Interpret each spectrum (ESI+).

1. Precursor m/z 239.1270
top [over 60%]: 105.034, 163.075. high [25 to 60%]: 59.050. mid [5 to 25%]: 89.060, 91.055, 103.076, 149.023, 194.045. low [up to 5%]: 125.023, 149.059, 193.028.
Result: C13H19O4+; most likely C13H18O4 as [M+H]+. No structure assigned. Observed at 247 s.
Annotated peaks: m/z 163.075 C10H11O2+ loss of C3H8O2 | m/z 149.059 C9H9O2+ loss of C4H10O2 | m/z 125.023 C6H5O3+ | m/z 105.034 C7H5O+ | m/z 103.076 C5H11O2+ | m/z 91.055 C7H7+ | m/z 89.060 C4H9O2+ | m/z 59.050 C3H7O+
Ranked candidates for C13H18O4 [M+H]+: 2-[2-(2-methoxyethoxy)ethoxy]-1-phenylethanone, COCCOCCOCC(=O)c1ccccc1: 14% | 1-(2-hydroxypropoxy)propan-2-yl benzoate, CC(O)COCC(C)OC(=O)c1ccccc1: 9% | not listed: 77%

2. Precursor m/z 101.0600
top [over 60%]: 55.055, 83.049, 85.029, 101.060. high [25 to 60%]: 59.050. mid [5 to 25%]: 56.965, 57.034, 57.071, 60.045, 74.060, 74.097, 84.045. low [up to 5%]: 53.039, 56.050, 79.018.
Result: C5H9O2+; most likely C5H8O2 as [M+H]+. No structure assigned. Observed at 248 s.
Annotated peaks: m/z 101.060 C5H9O2+ (precursor) | m/z 85.029 C4H5O2+ loss of CH4 | m/z 83.049 C5H7O+ loss of H2O | m/z 59.050 C3H7O+ loss of C2H2O | m/z 57.071 C4H9+ loss of CO2 | m/z 57.034 C3H5O+ loss of C2H4O | m/z 55.055 C4H7+ loss of CH2O2 | m/z 53.039 C4H5+ loss of CH4O2
Ranked candidates for C5H8O2 [M+H]+: Acetylacetone, CC(=O)CC(C)=O: 35% | 4-Oxopentanal, CC(=O)CCC=O: 10% | Glutaraldehyde, O=CCCCC=O: 9% | not listed: 46%

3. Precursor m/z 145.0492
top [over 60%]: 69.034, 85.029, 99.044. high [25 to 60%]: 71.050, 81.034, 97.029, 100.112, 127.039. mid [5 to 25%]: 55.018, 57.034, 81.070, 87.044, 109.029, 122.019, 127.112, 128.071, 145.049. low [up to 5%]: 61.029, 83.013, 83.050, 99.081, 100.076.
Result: Ion formula C6H9O4+; adduct and structure open. Observed at 249 s.
Annotated peaks: m/z 145.049 C6H9O4+ (precursor) | m/z 127.039 C6H7O3+ loss of H2O | m/z 109.029 C6H5O2+ loss of 2 H2O | m/z 99.044 C5H7O2+ loss of CH2O2 | m/z 97.029 C5H5O2+ loss of CH4O2 | m/z 87.044 C4H7O2+ loss of C2H2O2 | m/z 85.029 C4H5O2+ loss of C2H4O2 | m/z 83.050 C5H7O+ loss of CH2O3 | m/z 83.013 C4H3O2+ loss of C2H6O2 | m/z 81.034 C5H5O+ loss of CH2O2 + H2O | m/z 71.050 C4H7O+ loss of C2H2O3 | m/z 69.034 C4H5O+ loss of C2H4O3 | m/z 61.029 C2H5O2+ loss of C4H4O2 | m/z 57.034 C3H5O+ loss of C3H4O3 | m/z 55.018 C3H3O+ loss of C3H6O3

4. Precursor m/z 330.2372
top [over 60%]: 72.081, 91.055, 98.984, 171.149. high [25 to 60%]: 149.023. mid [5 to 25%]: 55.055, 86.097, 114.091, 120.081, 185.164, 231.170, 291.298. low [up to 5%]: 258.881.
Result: C16H32N3O4+; most likely C16H31N3O4 as [M+H]+. No structure assigned. Observed at 253 s.
Annotated peaks: m/z 231.170 C11H23N2O3+ loss of C5H9NO | m/z 185.164 C10H21N2O+ | m/z 171.149 C9H19N2O+ | m/z 149.023 C8H5O3+ | m/z 120.081 C8H10N+ | m/z 114.091 C6H12NO+ | m/z 91.055 C7H7+ | m/z 86.097 C5H12N+ | m/z 72.081 C4H10N+ | m/z 55.055 C4H7+

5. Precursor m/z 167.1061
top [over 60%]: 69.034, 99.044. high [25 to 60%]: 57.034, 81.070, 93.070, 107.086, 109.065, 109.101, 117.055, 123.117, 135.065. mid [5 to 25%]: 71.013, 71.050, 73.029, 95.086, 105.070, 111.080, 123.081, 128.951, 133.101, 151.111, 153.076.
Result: Ion formula C10H15O2+; adduct and structure open. Observed at 253 s.
Annotated peaks: m/z 123.117 C9H15+ loss of CO2 | m/z 123.081 C8H11O+ loss of C2H4O | m/z 111.080 C7H11O+ loss of C3H4O | m/z 109.101 C8H13+ loss of C2H2O2 | m/z 109.065 C7H9O+ loss of C3H6O | m/z 107.086 C8H11+ loss of C2H4O2 | m/z 105.070 C8H9+ loss of C2H6O2 | m/z 99.044 C5H7O2+ loss of C5H8 | m/z 95.086 C7H11+ loss of C3H4O2 | m/z 93.070 C7H9+ loss of C3H6O2 | m/z 81.070 C6H9+ loss of C4H6O2 | m/z 73.029 C3H5O2+ loss of C7H10 | m/z 71.050 C4H7O+ loss of C6H8O | m/z 71.013 C3H3O2+ loss of C7H12 | m/z 69.034 C4H5O+ loss of C6H10O | m/z 57.034 C3H5O+

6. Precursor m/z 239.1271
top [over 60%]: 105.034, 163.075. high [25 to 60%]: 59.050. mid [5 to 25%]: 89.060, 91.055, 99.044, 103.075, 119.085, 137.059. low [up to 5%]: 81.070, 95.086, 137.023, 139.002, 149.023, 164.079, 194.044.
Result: C13H19O4+; most likely C13H18O4 as [M+H]+. No structure assigned. Observed at 258 s.
Annotated peaks: m/z 163.075 C10H11O2+ loss of C3H8O2 | m/z 137.059 C8H9O2+ | m/z 137.023 C7H5O3+ | m/z 119.085 C9H11+ | m/z 105.034 C7H5O+ | m/z 103.075 C5H11O2+ | m/z 99.044 C5H7O2+ | m/z 95.086 C7H11+ | m/z 91.055 C7H7+ | m/z 89.060 C4H9O2+ | m/z 81.070 C6H9+ | m/z 59.050 C3H7O+
Ranked candidates for C13H18O4 [M+H]+: 2-[2-(2-methoxyethoxy)ethoxy]-1-phenylethanone, COCCOCCOCC(=O)c1ccccc1: 14% | 1-(2-hydroxypropoxy)propan-2-yl benzoate, CC(O)COCC(C)OC(=O)c1ccccc1: 9% | not listed: 77%

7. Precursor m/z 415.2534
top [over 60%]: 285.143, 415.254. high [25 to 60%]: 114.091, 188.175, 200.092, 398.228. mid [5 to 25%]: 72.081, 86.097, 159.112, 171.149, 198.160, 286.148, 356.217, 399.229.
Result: C19H35N4O6+; most likely C19H34N4O6 as [M+H]+. No structure assigned. Likely class: Carboxylic acids and derivatives. Observed at 258 s.
Annotated peaks: m/z 415.254 C19H35N4O6+ (precursor) | m/z 398.228 C19H32N3O6+ loss of NH3 | m/z 356.217 C17H30N3O5+ loss of C2H5NO | m/z 285.143 C13H21N2O5+ | m/z 200.092 C9H14NO4+ | m/z 198.160 C10H20N3O+ | m/z 188.175 C9H22N3O+ | m/z 171.149 C9H19N2O+ | m/z 159.112 C7H15N2O2+ | m/z 114.091 C6H12NO+ | m/z 86.097 C5H12N+ | m/z 72.081 C4H10N+

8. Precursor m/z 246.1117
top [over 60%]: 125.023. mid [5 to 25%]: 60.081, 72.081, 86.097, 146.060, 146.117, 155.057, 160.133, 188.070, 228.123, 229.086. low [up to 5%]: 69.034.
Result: Ion formula C14H16NO3+; adduct and structure open. Likely class: Kavalactones. Observed at 262 s.
Annotated peaks: m/z 229.086 C14H13O3+ loss of NH3 | m/z 188.070 C11H10NO2+ loss of C3H6O | m/z 146.060 C9H8NO+ | m/z 125.023 C6H5O3+ | m/z 72.081 C4H10N+ | m/z 69.034 C4H5O+ | m/z 60.081 C3H10N+

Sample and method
The study covers: Bacteria, Fungi
MS platform: Q Exactive Plus
Sample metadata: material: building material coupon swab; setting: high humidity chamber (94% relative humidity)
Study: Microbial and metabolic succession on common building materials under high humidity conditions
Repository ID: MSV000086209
